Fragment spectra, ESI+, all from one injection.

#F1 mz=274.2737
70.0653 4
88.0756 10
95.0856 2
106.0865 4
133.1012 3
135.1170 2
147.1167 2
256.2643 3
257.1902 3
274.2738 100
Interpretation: Ion formula C16H36NO2+; adduct and structure open. Elutes at 314 s.
Peaks:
274.2738 C16H36NO2+ (precursor)
256.2643 C16H34NO+ loss of H2O
135.1170 C10H15+ loss of C6H21NO2
95.0856 C7H11+ loss of C9H25NO2

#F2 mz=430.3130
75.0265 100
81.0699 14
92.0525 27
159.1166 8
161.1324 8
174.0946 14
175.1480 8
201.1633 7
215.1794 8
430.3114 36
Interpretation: Best ion formula, uncertain: C27H44NOS+. Possibly formed in the source. Elutes at 318 s.
Peaks:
430.3114 C27H44NOS+ (precursor)
215.1794 C16H23+
201.1633 C15H21+
175.1480 C13H19+
174.0946 C8H16NOS+
161.1324 C12H17+
159.1166 C12H15+
92.0525 C3H10NS+
81.0699 C6H9+
75.0265 C3H7S+

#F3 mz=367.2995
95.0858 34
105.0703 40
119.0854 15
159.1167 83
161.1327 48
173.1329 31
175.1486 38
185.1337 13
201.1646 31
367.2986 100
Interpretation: Ion formula C26H39O+; adduct and structure open. Elutes at 327 s.
Peaks:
367.2986 C26H39O+ (precursor)
201.1646 C15H21+ loss of C11H18O
175.1486 C13H19+ loss of C13H20O
173.1329 C13H17+ loss of C13H22O
161.1327 C12H17+
159.1167 C12H15+
119.0854 C9H11+
105.0703 C8H9+
95.0858 C7H11+

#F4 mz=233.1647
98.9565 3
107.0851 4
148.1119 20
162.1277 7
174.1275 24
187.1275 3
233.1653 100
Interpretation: Ion C14H21N2O+, likely [M+H]+ of C14H20N2O; structure open. Elutes at 340 s.
Peaks:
233.1653 C14H21N2O+ (precursor)
174.1275 C12H16N+ loss of C2H5NO
162.1277 C11H16N+ loss of C3H5NO
148.1119 C10H14N+ loss of C4H7NO
107.0851 C8H11+ loss of C6H10N2O

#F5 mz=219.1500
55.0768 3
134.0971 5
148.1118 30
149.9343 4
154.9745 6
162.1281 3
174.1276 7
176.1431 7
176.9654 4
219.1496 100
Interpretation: Ion C13H19N2O+, likely [M+H]+ of C13H18N2O; structure open. Elutes at 340 s.
Peaks:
219.1496 C13H19N2O+ (precursor)
176.1431 C12H18N+ loss of HNCO
174.1276 C12H16N+ loss of CH3NO
162.1281 C11H16N+ loss of C2H3NO
148.1118 C10H14N+ loss of C3H5NO
134.0971 C9H12N+ loss of C4H7NO

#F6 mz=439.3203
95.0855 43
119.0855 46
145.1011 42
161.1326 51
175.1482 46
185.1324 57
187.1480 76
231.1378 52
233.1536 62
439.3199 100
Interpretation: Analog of 3-Hydroxy-11-ursen-28,13-olide (CC1CCC23CCC4(C)C5(C)CCC6C(C)(C)C(O)CCC6(C)C5C=CC4(OC2=O)C3C1C); mass difference -16.0313, -CH4. Likely C29H42O3, observed as [M+H]+. The scaffold is a hypothesis. Elutes at 367 s.
Peaks:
439.3199 C29H43O3+ (precursor)
231.1378 C15H19O2+
187.1480 C14H19+
185.1324 C14H17+
175.1482 C13H19+
161.1326 C12H17+
145.1011 C11H13+
119.0855 C9H11+
95.0855 C7H11+

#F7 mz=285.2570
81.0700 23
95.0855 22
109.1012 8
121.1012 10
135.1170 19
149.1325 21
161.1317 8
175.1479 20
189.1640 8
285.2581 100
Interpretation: Ion formula C21H33+; adduct and structure open. Elutes at 378 s.
Structure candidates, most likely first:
pregnanediol, CC(O)C1CCC2C3CCC4CC(O)CCC4(C)C3CCC12C as [M+H-2H2O]+ 0.45
5alpha-pregnene-3beta-ol, C=CC1CCC2C3CCC4CC(O)CCC4(C)C3CCC12C as [M+H-H2O]+ 0.04
other 0.51
Peaks:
285.2581 C21H33+ (precursor)
189.1640 C14H21+ loss of C7H12
175.1479 C13H19+ loss of C8H14
161.1317 C12H17+ loss of C9H16
149.1325 C11H17+ loss of C10H16
135.1170 C10H15+ loss of C11H18
121.1012 C9H13+ loss of C12H20
109.1012 C8H13+ loss of C13H20
95.0855 C7H11+ loss of C14H22
81.0700 C6H9+

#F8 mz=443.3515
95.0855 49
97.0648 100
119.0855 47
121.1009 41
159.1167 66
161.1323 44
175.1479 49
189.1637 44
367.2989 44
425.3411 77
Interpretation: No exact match. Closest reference: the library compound, C=C(C)C1CCC2(C(=O)O)CCC3(C)C(CCC4C5(C)CCC(=O)C(C)(C)C5C(O)CC43C)C12 ([M+H]+ 471.3469), shifted by -27.9949 (-CO). Ion C29H47O3+, neutral C29H46O3. The formula is firmer than the structure. Elutes at 383 s.
Peaks:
425.3411 C29H45O2+ loss of H2O
189.1637 C14H21+
175.1479 C13H19+
161.1323 C12H17+
159.1167 C12H15+
121.1009 C9H13+
119.0855 C9H11+
95.0855 C7H11+

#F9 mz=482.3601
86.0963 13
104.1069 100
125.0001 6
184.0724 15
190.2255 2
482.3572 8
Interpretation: C24H52NO6P, seen as [M+H]+: LPC O-16:0. Elutes at 385 s.
Peaks:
482.3572 C24H53NO6P+ (precursor)
184.0724 C5H15NO4P+
125.0001 C2H6O4P+
104.1069 C5H14NO+
86.0963 C5H12N+

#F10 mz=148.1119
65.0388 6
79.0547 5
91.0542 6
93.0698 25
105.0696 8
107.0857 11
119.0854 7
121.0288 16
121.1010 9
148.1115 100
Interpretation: Ion formula C10H14N+; adduct and structure open. Elutes at 385 s.
Peaks:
148.1115 C10H14N+ (precursor)
121.1010 C9H13+ loss of HCN
119.0854 C9H11+ loss of CH3N
107.0857 C8H11+ loss of C2H3N
105.0696 C8H9+ loss of C2H5N
93.0698 C7H9+ loss of C3H5N
91.0542 C7H7+ loss of C3H7N
79.0547 C6H7+ loss of C4H7N
65.0388 C5H5+ loss of C5H9N

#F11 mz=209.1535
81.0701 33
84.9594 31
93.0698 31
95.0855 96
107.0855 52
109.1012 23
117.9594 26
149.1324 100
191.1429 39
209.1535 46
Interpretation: Ion formula C13H21O2+; adduct and structure open. Elutes at 404 s.
Peaks:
209.1535 C13H21O2+ (precursor)
191.1429 C13H19O+ loss of H2O
149.1324 C11H17+ loss of C2H4O2
109.1012 C8H13+ loss of C5H8O2
107.0855 C8H11+ loss of C5H10O2
95.0855 C7H11+ loss of C6H10O2
93.0698 C7H9+ loss of C6H12O2
81.0701 C6H9+ loss of C7H12O2

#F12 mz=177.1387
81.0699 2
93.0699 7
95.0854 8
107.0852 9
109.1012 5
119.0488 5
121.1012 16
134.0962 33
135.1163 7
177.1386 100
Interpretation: Ion C11H17N2+, likely [M+H]+ of C11H16N2; structure open. Elutes at 417 s.
Structure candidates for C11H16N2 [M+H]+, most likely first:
1-(3-Methylphenyl)piperazine, Cc1cccc(N2CCNCC2)c1 0.10
1-(4-methylphenyl)piperazine, Cc1ccc(N2CCNCC2)cc1 0.06
Ortho-Methylphenylpiperazine, Cc1ccccc1N1CCNCC1 0.04
other 0.80
Peaks:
177.1386 C11H17N2+ (precursor)
135.1163 C10H15+ loss of CH2N2
134.0962 C9H12N+ loss of C2H5N
121.1012 C9H13+ loss of C2H4N2
109.1012 C8H13+ loss of C3H4N2
107.0852 C8H11+ loss of C3H6N2
95.0854 C7H11+ loss of C4H6N2
93.0699 C7H9+ loss of C4H8N2
81.0699 C6H9+ loss of C5H8N2

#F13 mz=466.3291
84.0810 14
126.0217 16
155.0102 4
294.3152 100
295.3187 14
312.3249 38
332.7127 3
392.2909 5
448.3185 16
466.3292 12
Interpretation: Ion C23H49NO6P+, likely [M+H]+ of C23H48NO6P; structure open. Likely class: Glycerophospholipids. Elutes at 421 s.
Structure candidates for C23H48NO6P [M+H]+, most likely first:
CCCCCCCCC=CCCCCCCCCNCCOP(=O)(O)OCC(O)CO (in silico) 0.15
other 0.85
Peaks:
466.3292 C23H49NO6P+ (precursor)
448.3185 C23H47NO5P+ loss of H2O
392.2909 C20H43NO4P+ loss of C3H6O2
312.3249 C20H42NO+ loss of C3H7O5P
294.3152 C20H40N+ loss of C3H9O6P
155.0102 C3H8O5P+
84.0810 C5H10N+

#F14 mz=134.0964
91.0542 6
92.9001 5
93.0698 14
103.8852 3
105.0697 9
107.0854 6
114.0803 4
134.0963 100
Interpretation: Ion formula C9H12N+; adduct and structure open. Elutes at 423 s.
Peaks:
134.0963 C9H12N+ (precursor)
107.0854 C8H11+ loss of HCN
105.0697 C8H9+ loss of CH3N
93.0698 C7H9+ loss of C2H3N
91.0542 C7H7+ loss of C2H5N

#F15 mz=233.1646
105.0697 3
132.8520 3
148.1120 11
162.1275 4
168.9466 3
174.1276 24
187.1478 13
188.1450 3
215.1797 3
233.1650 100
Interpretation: Ion formula C14H21N2O+; adduct and structure open. Elutes at 428 s.
Peaks:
233.1650 C14H21N2O+ (precursor)
174.1276 C12H16N+ loss of C2H5NO
162.1275 C11H16N+ loss of C3H5NO
148.1120 C10H14N+ loss of C4H7NO
105.0697 C8H9+ loss of C6H12N2O

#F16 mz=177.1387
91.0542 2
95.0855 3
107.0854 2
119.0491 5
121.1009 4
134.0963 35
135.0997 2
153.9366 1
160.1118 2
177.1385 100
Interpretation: Ion C11H17N2+, likely [M+H]+ of C11H16N2; structure open. Elutes at 449 s.
Structure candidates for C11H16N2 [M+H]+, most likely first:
1-(3-Methylphenyl)piperazine, Cc1cccc(N2CCNCC2)c1 0.20
1-(4-methylphenyl)piperazine, Cc1ccc(N2CCNCC2)cc1 0.05
Ortho-Methylphenylpiperazine, Cc1ccccc1N1CCNCC1 0.03
1-methyl-3-phenylpiperazine, CN1CCNC(c2ccccc2)C1 0.03
other 0.69
Peaks:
177.1385 C11H17N2+ (precursor)
160.1118 C11H14N+ loss of NH3
134.0963 C9H12N+ loss of C2H5N
121.1009 C9H13+ loss of C2H4N2
107.0854 C8H11+ loss of C3H6N2
95.0855 C7H11+ loss of C4H6N2
91.0542 C7H7+ loss of C4H10N2

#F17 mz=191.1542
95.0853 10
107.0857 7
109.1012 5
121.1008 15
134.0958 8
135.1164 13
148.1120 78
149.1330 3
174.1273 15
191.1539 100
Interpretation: Ion C12H19N2+, likely [M+H]+ of C12H18N2; structure open. Elutes at 457 s.
Structure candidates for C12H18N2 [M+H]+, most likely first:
1-(2,3-dimethylphenyl)piperazine, Cc1cccc(N2CCNCC2)c1C 0.07
1-(3,4-dimethylphenyl)piperazine, Cc1ccc(N2CCNCC2)cc1C 0.04
1-(3,5-dimethylphenyl)piperazine, Cc1cc(C)cc(N2CCNCC2)c1 0.04
other 0.85
Peaks:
191.1539 C12H19N2+ (precursor)
174.1273 C12H16N+ loss of NH3
149.1330 C11H17+ loss of CH2N2
148.1120 C10H14N+ loss of C2H5N
135.1164 C10H15+ loss of C2H4N2
134.0958 C9H12N+ loss of C3H7N
121.1008 C9H13+ loss of C3H6N2
109.1012 C8H13+ loss of C4H6N2
107.0857 C8H11+ loss of C4H8N2
95.0853 C7H11+ loss of C5H8N2

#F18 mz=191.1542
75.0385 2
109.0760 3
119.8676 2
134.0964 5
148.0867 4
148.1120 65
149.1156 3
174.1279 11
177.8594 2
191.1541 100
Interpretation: Ion C12H19N2+, likely [M+H]+ of C12H18N2; structure open. Elutes at 520 s.
Peaks:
191.1541 C12H19N2+ (precursor)
174.1279 C12H16N+ loss of NH3
148.1120 C10H14N+ loss of C2H5N
134.0964 C9H12N+ loss of C3H7N
109.0760 C6H9N2+ loss of C6H10

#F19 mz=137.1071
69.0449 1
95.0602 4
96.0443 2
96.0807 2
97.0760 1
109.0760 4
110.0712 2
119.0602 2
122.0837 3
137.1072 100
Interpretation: Ion formula C8H13N2+; adduct and structure open. Likely class: Diazines. Elutes at 706 s.
Peaks:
137.1072 C8H13N2+ (precursor)
122.0837 C7H10N2+•
109.0760 C6H9N2+ loss of C2H4
97.0760 C5H9N2+ loss of C3H4
96.0807 C6H10N+ loss of C2H3N
95.0602 C5H7N2+ loss of C3H6
69.0449 C3H5N2+ loss of C5H8

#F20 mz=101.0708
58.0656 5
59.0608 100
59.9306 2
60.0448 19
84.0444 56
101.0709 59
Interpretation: Ion C4H9N2O+, likely [M+H]+ of C4H8N2O; structure open. Elutes at 706 s.
Peaks:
101.0709 C4H9N2O+ (precursor)
84.0444 C4H6NO+ loss of NH3
60.0448 C2H6NO+ loss of C2H3N
59.0608 C2H7N2+ loss of C2H2O
58.0656 C3H8N+ loss of HNCO

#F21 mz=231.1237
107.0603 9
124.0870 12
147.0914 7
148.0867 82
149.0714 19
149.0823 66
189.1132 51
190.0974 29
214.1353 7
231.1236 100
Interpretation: Ion formula C12H15N4O+; adduct and structure open. Elutes at 707 s.
Peaks:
231.1236 C12H15N4O+ (precursor)
190.0974 C10H12N3O+ loss of C2H3N
189.1132 C10H13N4+ loss of C2H2O
149.0823 C7H9N4+ loss of C5H6O
149.0714 C8H9N2O+ loss of C4H6N2
148.0867 C8H10N3+ loss of C4H5NO
147.0914 C9H11N2+ loss of C3H4N2O
124.0870 C6H10N3+ loss of C6H5NO
107.0603 C6H7N2+ loss of C6H8N2O

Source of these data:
Sample origin: Rattus norvegicus
MS platform: Q Exactive
Study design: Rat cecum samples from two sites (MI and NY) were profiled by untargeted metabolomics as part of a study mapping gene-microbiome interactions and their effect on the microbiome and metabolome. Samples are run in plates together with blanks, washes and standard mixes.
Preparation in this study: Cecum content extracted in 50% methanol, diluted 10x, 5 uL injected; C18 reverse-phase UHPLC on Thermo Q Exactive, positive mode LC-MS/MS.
Sample: extract: 50% MeOH; material: cecum; method: C18 reverse phase, positive mode, Q Exactive; setting: site MI
Title: CMI - SEED - Cecum Metabolomics
Tags: rat, cecum, SEED, CMI
